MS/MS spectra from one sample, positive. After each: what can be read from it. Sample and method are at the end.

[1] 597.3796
67.054 [571] [C5H7+] 79.054 [853] [C6H7+] 81.070 [1459] [C6H9+] 85.065 [748] [C5H9O+] 91.054 [421] [C7H7+] 93.070 [1289] [C7H9+] 95.049 [457] [C6H7O+] 95.086 [878] [C7H11+] 97.065 [540] [C6H9O+] 105.070 [461] [C8H9+] 107.086 [615] [C8H11+] 109.065 [3457] [C7H9O+] 119.086 [844] [C9H11+] 121.065 [442] [C8H9O+] 121.101 [840] 127.075 [551] [C7H11O2+] 131.086 [419] [C10H11+] 133.101 [583] 135.117 [607] [C10H15+] 137.060 [7812] [C8H9O2+] 139.075 [658] [C8H11O2+] 145.101 [654] [C11H13+] 155.070 [441] [C8H11O3+] 161.096 [1000] [C11H13O+] 163.112 [1788] [C11H15O+] 165.091 [791] [C10H13O2+] 271.170 [461] [C18H23O2+] 273.185 [925] [C18H25O2+] 289.181 [764] [C18H25O3+] 291.196 [10000] [C18H27O3+] 292.199 [1099] 307.190 [5830] [C18H27O4+] 308.194 [611] 561.360 [430] [C36H49O5+ loss of 2 H2O] 579.369 [816] [C36H51O6+ loss of H2O] 597.380 [2861] [C36H53O7+ precursor]
Result: Best ion formula, uncertain: C36H53O7+. Estimated probability 0.63. Observed at 5.3 min.

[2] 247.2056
55.055 [515] [C4H7+] 67.054 [1952] [C5H7+] 69.070 [855] [C5H9+] 79.054 [1238] [C6H7+] 81.070 [2510] [C6H9+] 83.086 [853] [C6H11+] 91.054 [1372] [C7H7+] 93.070 [3101] [C7H9+] 95.086 [3428] [C7H11+] 99.080 [797] [C6H11O+] 105.070 [1725] [C8H9+] 107.086 [2959] [C8H11+] 109.101 [1505] [C8H13+] 119.086 [1428] [C9H11+] 121.101 [6045] 131.086 [994] [C10H11+] 133.101 [4031] 135.117 [7275] [C10H15+] 145.101 [3352] [C11H13+] 147.117 [5278] [C11H15+] 149.132 [1194] [C11H17+ loss of C6H10O] 151.112 [754] [C10H15O+ loss of C7H12] 159.117 [3682] [C12H15+ loss of C5H12O] 161.132 [1813] [C12H17+ loss of C5H10O] 173.133 [1675] [C13H17+ loss of C4H10O] 177.091 [751] 187.148 [4893] [C14H19+ loss of C3H8O] 188.152 [1617] 189.165 [1260] [C14H21+ loss of C3H6O] 191.107 [737] 201.164 [1321] [C15H21+ loss of C2H6O] 205.122 [814] 228.183 [554] 229.195 [9429] [C17H25+ loss of H2O] 230.199 [939] 247.206 [10000] [C17H27O+ precursor]
Result: The ion is C17H27O+. Estimated probability 1.00. Observed at 5.4 min.

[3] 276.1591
67.054 [955] [C5H7+] 69.070 [591] [C5H9+] 79.054 [462] [C6H7+] 81.070 [1064] [C6H9+] 83.086 [305] 91.054 [510] [C7H7+] 93.070 [987] [C7H9+] 95.086 [10000] [C7H11+] 96.089 [402] 105.070 [748] [C8H9+] 107.086 [834] [C8H11+] 109.101 [630] [C8H13+] 113.096 [5259] [C7H13O+] 119.086 [740] [C9H11+] 121.101 [934] 131.086 [376] 132.044 [527] [C8H6NO+] 133.101 [874] 135.117 [699] [C10H15+] 145.101 [488] [C11H13+] 146.060 [361] 147.117 [984] [C11H15+] 149.133 [441] [C11H17+] 150.055 [1255] [C8H8NO2+] 151.112 [389] 159.117 [515] [C12H15+] 161.132 [668] [C12H17+] 163.112 [418] [C11H15O+] 164.071 [410] [C9H10NO2+] 175.112 [596] [C12H15O+] 239.179 [295] 240.138 [288] 257.190 [599] 258.149 [1350] [C16H20NO2+ loss of H2O] 259.206 [338] 276.159 [542] [C16H22NO3+ precursor]
Result: The ion is C16H22NO3+. Estimated probability 0.98. Observed at 5.4 min.

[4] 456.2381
81.070 [404] [C6H9+] 93.070 [398] 132.044 [2727] [C8H6NO+] 150.055 [4558] [C8H8NO2+] 174.055 [374] 200.071 [265] 210.091 [389] 212.071 [674] [C13H10NO2+] 226.086 [258] 268.097 [1575] [C16H14NO3+] 282.112 [278] 286.107 [3052] [C16H16NO4+] 286.143 [684] [C17H20NO3+] 287.111 [302] 300.123 [267] 304.118 [2413] [C16H18NO5+] 305.120 [246] 306.149 [924] [C20H20NO2+] 308.164 [501] [C20H22NO2+] 318.150 [427] 320.164 [245] 322.180 [1249] [C21H24NO2+] 324.159 [799] [C20H22NO3+] 326.175 [321] 336.160 [315] 340.191 [343] 374.211 [571] [C25H28NO2+ loss of CH6O4] 384.196 [403] [C26H26NO2+ loss of H8O4] 392.222 [416] [C25H30NO3+ loss of CH2O2 + H2O] 402.206 [4094] [C26H28NO3+ loss of 3 H2O] 403.210 [769] 420.217 [8999] [C26H30NO4+ loss of 2 H2O] 421.220 [1664] 438.227 [10000] [C26H32NO5+ loss of H2O] 439.231 [1871] 456.237 [4399] [C26H34NO6+ precursor]
Result: Best ion formula, uncertain: C26H34NO6+. Estimated probability 0.84. Observed at 5.4 min.

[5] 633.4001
67.054 [1131] [C5H7+] 71.049 [1375] [C4H7O+] 79.054 [1190] [C6H7+] 81.070 [2888] [C6H9+] 85.065 [1053] [C5H9O+] 93.070 [2036] [C7H9+] 95.049 [1168] [C6H7O+] 95.086 [2559] [C7H11+] 97.065 [1230] [C6H9O+] 99.080 [1194] [C6H11O+] 107.086 [1321] [C8H11+] 109.065 [4258] [C7H9O+] 119.086 [1619] [C9H11+] 121.101 [1464] 131.086 [995] [C10H11+] 135.117 [1407] [C10H15+] 137.060 [10000] [C8H9O2+] 139.075 [1438] [C8H11O2+] 147.081 [1088] [C10H11O+] 161.096 [1069] [C11H13O+] 165.091 [1998] [C10H13O2+] 165.128 [1238] [C11H17O+] 183.102 [1110] [C10H15O3+] 273.185 [1326] [C18H25O2+] 289.180 [2079] [C18H25O3+] 291.195 [2351] [C18H27O3+] 293.211 [6763] [C18H29O3+] 307.190 [6934] [C18H27O4+] 309.206 [6313] [C18H29O4+] 310.210 [1191] 323.186 [4958] [C18H27O5+] 445.295 [3152] [C27H41O5+] 463.305 [1189] [C27H43O6+] 597.378 [1123] [C36H53O7+ loss of 2 H2O] 615.391 [2120] [C36H55O8+ loss of H2O] 633.398 [2227] [C36H57O9+ precursor]
Result: The ion is C36H57O9+. Estimated probability 1.00. Observed at 5.4 min.

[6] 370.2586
60.045 [1032] [C2H6NO+] 67.054 [966] [C5H7+] 69.070 [673] [C5H9+] 71.086 [799] [C5H11+] 81.070 [1098] [C6H9+] 83.086 [569] [C6H11+] 93.070 [794] [C7H9+] 95.086 [1340] [C7H11+] 97.101 [500] [C7H13+] 99.080 [611] [C6H11O+] 100.112 [2460] [C6H14N+] 107.086 [671] [C8H11+] 109.101 [964] [C8H13+] 111.044 [551] [C6H7O2+] 121.101 [737] 125.096 [604] [C8H13O+] 129.055 [905] [C6H9O3+] 133.101 [514] 135.117 [520] [C10H15+] 138.128 [530] [C9H16N+] 139.112 [962] [C9H15O+] 142.123 [648] [C8H16NO+] 147.065 [1004] [C6H11O4+] 151.112 [731] [C10H15O+] 156.138 [591] [C9H18NO+] 163.037 [696] 173.117 [562] [C9H17O3+] 229.157 [687] 230.160 [866] 275.201 [1057] [C18H27O2+ loss of C2H9NO3] 292.227 [1956] [C18H30NO2+ loss of C2H6O3] 293.210 [2222] 310.238 [837] [C18H32NO3+ loss of C2H4O2] 334.238 [616] [C20H32NO3+ loss of 2 H2O] 352.249 [630] [C20H34NO4+ loss of H2O] 370.259 [10000] [C20H36NO5+ precursor]
Result: Best ion formula, uncertain: C20H36NO5+. Estimated probability 0.71. Observed at 5.5 min.

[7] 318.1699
67.054 [1681] [C5H7+] 79.054 [679] [C6H7+] 81.070 [980] [C6H9+] 93.070 [1638] [C7H9+] 95.086 [5215] [C7H11+] 107.049 [507] [C7H7O+] 109.065 [953] [C7H9O+] 109.101 [1069] [C8H13+] 119.086 [528] [C9H11+] 120.044 [1121] [C7H6NO+] 121.101 [1488] 132.044 [1331] [C8H6NO+] 137.060 [1007] [C8H9O2+] 146.060 [3721] [C9H8NO+] 148.039 [704] [C8H6NO2+] 150.055 [1196] [C8H8NO2+] 158.060 [10000] [C10H8NO+] 159.064 [582] 170.060 [547] [C11H8NO+] 172.076 [1863] [C11H10NO+] 176.071 [2429] [C10H10NO2+] 184.076 [6963] [C12H10NO+] 185.080 [574] 191.143 [498] [C13H19O+] 198.092 [517] [C13H12NO+] 202.086 [3906] [C12H12NO2+] 222.128 [495] [C16H16N+ loss of C2H8O4] 240.138 [7876] [C16H18NO+ loss of C2H6O3] 241.142 [791] 258.149 [7671] [C16H20NO2+ loss of C2H4O2] 259.153 [856] 272.081 [894] 300.123 [538] 300.159 [1027] [C18H22NO3+ loss of H2O] 301.177 [764] 318.170 [5796] [C18H24NO4+ precursor]
Result: Level 4: C18H24NO4+. Observed at 5.5 min.

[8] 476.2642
69.071 [673] 71.051 [770] 81.071 [1425] 83.087 [629] 93.071 [898] 95.087 [4280] 97.066 [1272] 107.087 [811] 109.066 [1655] 113.098 [2303] 119.087 [498] 121.103 [1328] 127.077 [563] 132.045 [3093] [C8H6NO+] 135.117 [944] [C10H15+] 137.060 [3794] [C8H9O2+] 139.075 [2452] [C8H11O2+] 139.112 [1113] [C9H15O+] 145.101 [543] [C11H13+] 150.055 [5068] [C8H8NO2+] 151.060 [642] 157.088 [1530] 158.060 [959] [C10H8NO+] 163.112 [1561] [C11H15O+] 165.091 [666] [C10H13O2+] 174.055 [508] [C10H8NO2+] 176.071 [4421] [C10H10NO2+] 255.175 [555] [C18H23O+] 270.149 [1537] [C17H20NO2+] 273.185 [1489] [C18H25O2+] 274.144 [665] [C16H20NO3+] 288.159 [10000] [C17H22NO3+] 289.162 [1125] 291.196 [2959] [C18H27O3+] 309.206 [7090] [C18H29O4+] 310.210 [760]
Result: The ion is C26H38NO7+. Estimated probability 0.94. Observed at 5.5 min.

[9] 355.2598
55.055 [451] [C4H7+] 62.060 [709] [C2H8NO+] 67.054 [897] [C5H7+] 69.070 [776] [C5H9+] 71.086 [432] [C5H11+] 81.070 [1508] [C6H9+] 83.086 [1177] [C6H11+] 93.070 [928] [C7H9+] 95.086 [1023] [C7H11+] 99.081 [428] [C6H11O+] 107.086 [731] [C8H11+] 109.065 [1384] [C7H9O+] 109.101 [764] [C8H13+] 121.101 [672] 123.117 [422] [C9H15+] 125.096 [422] [C8H13O+] 133.101 [452] 135.081 [581] [C9H11O+] 135.117 [443] [C10H15+] 137.060 [2932] [C8H9O2+] 142.159 [4363] [C9H20N+] 149.133 [1102] [C11H17+] 153.091 [1764] [C9H13O2+] 165.091 [760] [C10H13O2+] 167.143 [2610] [C11H19O+] 171.102 [3821] [C9H15O3+] 185.165 [2776] [C10H21N2O+] 241.195 [636] [C18H25+] 259.206 [614] [C18H27O+ loss of CH8N2O3] 276.232 [426] [C18H30NO+ loss of CH5NO3] 277.216 [4619] [C18H29O2+ loss of CH6N2O2] 278.220 [511] 295.227 [10000] [C18H31O3+ loss of CH4N2O] 296.230 [1244] 337.249 [1086] [C19H33N2O3+ loss of H2O] 355.263 [547] [C19H35N2O4+ precursor]
Result: C19H35N2O4+ fits the precursor and fragments; [M+H]+ of C19H34N2O4. Structure not assigned. Observed at 5.6 min.

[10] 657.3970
60.045 [248] 79.054 [196] [C6H7+] 81.070 [335] [C6H9+] 85.065 [181] [C5H9O+] 93.070 [265] [C7H9+] 95.086 [279] [C7H11+] 109.065 [478] [C7H9O+] 119.086 [209] [C9H11+] 121.101 [275] 135.117 [265] [C10H15+] 137.060 [1289] [C8H9O2+] 161.096 [220] [C11H13O+] 163.112 [201] [C11H15O+] 273.186 [176] [C18H25O2+] 289.180 [193] [C18H25O3+] 291.196 [575] [C18H27O3+] 307.190 [1915] [C18H27O4+] 308.194 [203] 313.178 [171] [C18H26NaO3+] 315.193 [674] [C18H28NaO3+] 316.284 [352] 317.288 [217] 329.172 [1748] [C18H26NaO4+] 330.176 [363] 331.188 [1416] [C18H28NaO4+] 332.191 [273] 333.204 [1131] [C18H30NaO4+] 347.184 [1292] [C18H28NaO5+] 348.186 [236] 349.199 [604] [C18H30NaO5+] 351.217 [1301] [C20H31O5+] 621.375 [515] 638.374 [328] 639.386 [4185] [C36H56NaO8+ loss of H2O] 640.390 [1039] 657.396 [10000] [C36H58NaO9+ precursor]
Result: Likely formula C36H58O9 ([M+Na]+, ion C36H58NaO9+). Estimated probability 0.93. Observed at 5.7 min.

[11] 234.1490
81.070 [112] [C6H9+] 95.086 [205] [C7H11+] 107.049 [153] 132.044 [160] [C8H6NO+] 132.081 [102] [C9H10N+] 134.060 [162] [C8H8NO+] 137.060 [163] 146.060 [1346] [C9H8NO+ loss of C5H12O] 160.076 [479] [C10H10NO+ loss of C4H10O] 198.128 [241] [C14H16N+ loss of 2 H2O] 216.138 [10000] [C14H18NO+ loss of H2O] 217.086 [261] 217.142 [674] 234.149 [2125] [C14H20NO2+ precursor]
Result: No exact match. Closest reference: a known compound, CCC=CCCCNc1c(O)cccc1C(=O)O ([M+H]+ 250.1438), shifted by -15.9949 (-O). 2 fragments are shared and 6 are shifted. Likely C14H19NO2, observed as [M+H]+. The scaffold is a hypothesis. Observed at 5.7 min.

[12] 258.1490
67.054 [1176] [C5H7+] 79.054 [586] [C6H7+] 81.070 [632] [C6H9+] 93.070 [1031] [C7H9+] 95.086 [817] [C7H11+] 105.070 [806] [C8H9+] 106.065 [524] [C7H8N+] 109.101 [521] [C8H13+] 119.086 [562] [C9H11+] 121.101 [826] 131.086 [704] [C10H11+] 132.044 [941] [C8H6NO+] 133.101 [481] 134.096 [938] [C9H12N+] 143.086 [442] [C11H11+] 145.101 [516] [C11H13+] 147.117 [769] [C11H15+] 150.055 [2036] [C8H8NO2+] 157.101 [457] [C12H13+] 158.060 [523] [C10H8NO+] 159.117 [920] [C12H15+ loss of C4H5NO2] 161.132 [864] [C12H17+ loss of C4H3NO2] 171.117 [592] [C13H15+ loss of C3H5NO2] 173.132 [1003] [C13H17+ loss of C3H3NO2] 183.117 [436] [C14H15+ loss of C2H5NO2] 185.133 [458] [C14H17+ loss of C2H3NO2] 212.143 [431] [C15H18N+ loss of CH2O2] 214.159 [2607] [C15H20N+ loss of CO2] 222.128 [494] [C16H16N+ loss of 2 H2O] 231.065 [460] 239.180 [805] 240.066 [512] 240.138 [6938] [C16H18NO+ loss of H2O] 241.142 [540] 241.195 [1106] 258.149 [10000] [C16H20NO2+ precursor]
Result: The ion is C16H20NO2+. Estimated probability 0.99. Observed at 5.8 min.

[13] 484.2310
67.055 [204] 69.071 [233] 81.071 [349] 83.086 [265] 93.070 [198] 95.049 [179] 95.086 [480] [C7H11+] 105.070 [153] 107.086 [178] 109.065 [207] 109.101 [188] 119.086 [202] 121.101 [175] 123.117 [172] 137.060 [269] 145.101 [186] 176.071 [262] 185.154 [412] [C11H21O2+] 193.084 [241] 214.047 [637] [C10H9NNaO3+] 235.093 [242] 242.116 [218] 272.126 [274] 296.126 [926] [C16H19NNaO3+] 314.136 [9082] [C16H21NNaO4+] 315.140 [880] 329.172 [1920] [C18H26NaO4+] 330.176 [221] 340.115 [249] 347.183 [4692] [C18H28NaO5+] 348.186 [430] 443.275 [243] 465.263 [216] 466.208 [242] 467.278 [665] 484.228 [10000] [C25H35NNaO7+ precursor]
Result: Likely formula C25H35NO7 ([M+Na]+, ion C25H35NNaO7+). Estimated probability 0.96. Observed at 5.8 min.

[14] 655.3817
60.045 [98] 81.070 [126] [C6H9+] 93.070 [85] 95.086 [117] [C7H11+] 109.065 [109] [C7H9O+] 121.101 [79] 137.060 [221] [C8H9O2+] 150.065 [107] 245.115 [83] 293.211 [165] [C18H29O3+] 309.208 [74] 313.178 [92] 315.193 [1309] [C18H28NaO3+] 316.196 [145] 318.134 [112] 318.300 [159] 329.172 [1176] [C18H26NaO4+] 330.175 [204] 331.188 [941] [C18H28NaO4+] 332.191 [102] 333.205 [83] 335.220 [112] [C18H32NaO4+] 345.167 [1439] [C18H26NaO5+] 346.172 [180] 347.184 [506] [C18H28NaO5+] 348.186 [105] 349.198 [399] [C18H30NaO5+] 351.217 [89] 363.178 [78] 467.278 [138] 485.287 [76] 619.356 [91] 636.357 [81] 637.370 [2544] [C36H54NaO8+ loss of H2O] 638.374 [609] 655.381 [10000] [C36H56NaO9+ precursor]
Result: Likely formula C36H56O9 ([M+Na]+, ion C36H56NaO9+). Estimated probability 0.95. Observed at 5.8 min.

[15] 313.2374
55.055 [2028] [C4H7+] 67.054 [7295] [C5H7+] 69.034 [1290] 69.070 [4888] [C5H9+] 79.054 [1953] [C6H7+] 81.070 [10000] [C6H9+] 83.086 [7261] [C6H11+] 93.070 [3435] [C7H9+] 95.086 [6982] [C7H11+] 97.101 [2698] [C7H13+] 107.086 [3086] [C8H11+] 109.065 [1243] [C7H9O+] 109.101 [1863] [C8H13+] 111.080 [3103] [C7H11O+] 121.101 [1960] 123.080 [1221] [C8H11O+] 123.117 [3032] [C9H15+] 125.096 [4509] [C8H13O+] 133.101 [1283] 135.117 [2686] [C10H15+] 137.060 [1265] 141.091 [1765] [C8H13O2+] 147.117 [1407] [C11H15+] 149.132 [3040] [C11H17+] 157.086 [1593] [C8H13O3+] 159.102 [2104] 161.132 [1636] [C12H17+] 165.128 [1251] [C11H17O+] 171.102 [2219] 175.097 [3379] 177.127 [1381] 189.112 [1554] 195.138 [2375] [C12H19O2+] 277.216 [7505] [C18H29O2+ loss of 2 H2O] 294.215 [1687] 295.227 [3545] [C18H31O3+ loss of H2O]
Result: Level 3: related to the [M+H-H2O]+ ion of 8-hydroxy-8-(3-octyloxiran-2-yl)octanoic acid, CCCCCCCCC1OC1C(O)CCCCCCC(=O)O, with +O (+15.9949 Da). 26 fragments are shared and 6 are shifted. That gives C18H33O4+. The scaffold is a hypothesis. Observed at 5.8 min.

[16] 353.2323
61.029 [1639] 67.054 [3667] [C5H7+] 69.070 [862] [C5H9+] 79.054 [1277] [C6H7+] 81.070 [10000] [C6H9+] 83.086 [1096] [C6H11+] 91.054 [1198] [C7H7+] 93.070 [2335] [C7H9+] 95.049 [1081] [C6H7O+] 95.086 [4719] [C7H11+] 97.065 [958] [C6H9O+] 105.070 [2003] [C8H9+] 107.086 [1758] [C8H11+] 109.065 [7334] [C7H9O+] 109.101 [1233] [C8H13+] 119.086 [2019] [C9H11+] 121.101 [2842] 123.117 [4558] [C9H15+] 133.101 [1437] 135.117 [1213] [C10H15+] 137.060 [9424] [C8H9O2+] 137.132 [1102] 139.075 [1005] [C8H11O2+] 145.101 [1015] [C11H13+] 147.117 [3604] [C11H15+] 149.132 [850] [C11H17+] 159.117 [1362] [C12H15+] 161.132 [2334] [C12H17+] 165.091 [4331] [C10H13O2+] 165.127 [3005] [C11H17O+] 173.132 [861] [C13H17+] 183.102 [1599] 239.179 [1486] [C18H23+] 257.190 [1340] [C18H25O+ loss of C2H8O4] 275.201 [5913] [C18H27O2+ loss of C2H6O3] 293.211 [6958] [C18H29O3+ loss of C2H4O2]
Result: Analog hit: FA 18:2;O3 | [M+H-H2O]+ | delta +42.0106 | +C2H2O. 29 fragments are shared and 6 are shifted. That gives C20H33O5+. The scaffold is a hypothesis. Observed at 5.9 min.

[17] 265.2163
55.055 [938] [C4H7+] 67.054 [6562] [C5H7+] 69.070 [1527] [C5H9+] 71.086 [1182] [C5H11+] 79.054 [1106] [C6H7+] 81.070 [9219] [C6H9+] 83.086 [1248] [C6H11+] 93.070 [2117] [C7H9+] 95.049 [931] [C6H7O+] 95.086 [10000] [C7H11+] 99.080 [1349] [C6H11O+] 105.070 [852] [C8H9+] 107.086 [1577] [C8H11+] 109.065 [2183] [C7H9O+] 109.101 [8164] [C8H13+] 119.086 [1652] [C9H11+] 121.101 [1873] 123.117 [3716] [C9H15+] 131.086 [1060] [C10H11+] 133.101 [1265] 135.117 [1459] [C10H15+] 137.060 [3191] [C8H9O2+] 137.096 [2355] [C9H13O+] 137.133 [1247] [C10H17+] 145.101 [1038] [C11H13+] 147.117 [942] [C11H15+] 149.133 [872] [C11H17+] 159.117 [1244] 173.132 [976] 187.148 [1288] [C14H19+ loss of C3H10O2] 201.164 [843] [C15H21+ loss of C2H8O2] 205.159 [916] [C14H21O+ loss of C3H8O] 229.195 [894] [C17H25+ loss of 2 H2O] 247.169 [1620] 247.206 [1003] [C17H27O+ loss of H2O] 265.217 [6592] [C17H29O2+ precursor]
Result: The ion is C17H29O2+. Estimated probability 1.00. Observed at 6.0 min.

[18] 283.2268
57.070 [1372] [C4H9+] 67.054 [4148] [C5H7+] 69.070 [2114] [C5H9+] 71.086 [1477] [C5H11+] 79.054 [1585] [C6H7+] 81.070 [8400] [C6H9+] 83.086 [2032] [C6H11+] 93.070 [4632] [C7H9+] 95.086 [10000] [C7H11+] 97.101 [1130] [C7H13+] 99.080 [1843] [C6H11O+] 105.070 [1677] [C8H9+] 107.086 [4252] [C8H11+] 109.101 [6013] [C8H13+] 119.086 [1723] [C9H11+] 121.065 [1477] [C8H9O+] 121.101 [3318] 123.117 [2553] [C9H15+] 131.086 [2981] [C10H11+] 133.101 [1851] 135.081 [1956] [C9H11O+] 135.117 [1775] [C10H15+] 137.060 [1350] [C8H9O2+] 145.101 [3218] [C11H13+] 147.117 [1518] [C11H15+] 149.096 [1247] [C10H13O+] 155.143 [1426] [C10H19O+] 159.117 [1694] 161.132 [2234] 163.148 [4237] [C12H19+] 187.148 [9884] [C14H19+ loss of C3H12O3] 189.091 [2205] 205.159 [4310] [C14H21O+ loss of C3H10O2] 223.169 [2061] [C14H23O2+ loss of C3H8O] 265.157 [1068] 265.216 [3139] [C17H29O2+ loss of H2O]
Result: The ion is C17H31O3+. Estimated probability 0.99. Observed at 6.0 min.

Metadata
Organism or sample type: Alternaria
Mass spectrometer: Q Exactive
Study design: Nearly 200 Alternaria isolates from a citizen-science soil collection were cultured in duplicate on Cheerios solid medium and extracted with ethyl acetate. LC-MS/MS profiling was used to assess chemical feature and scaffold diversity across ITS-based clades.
Time: 3 weeks
Method: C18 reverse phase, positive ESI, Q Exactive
Material: fungal culture extract
Extract: ethyl acetate
Study: Chemical and Genetic Fungal Diversity
Keywords: LCMS, ALTERNARIA
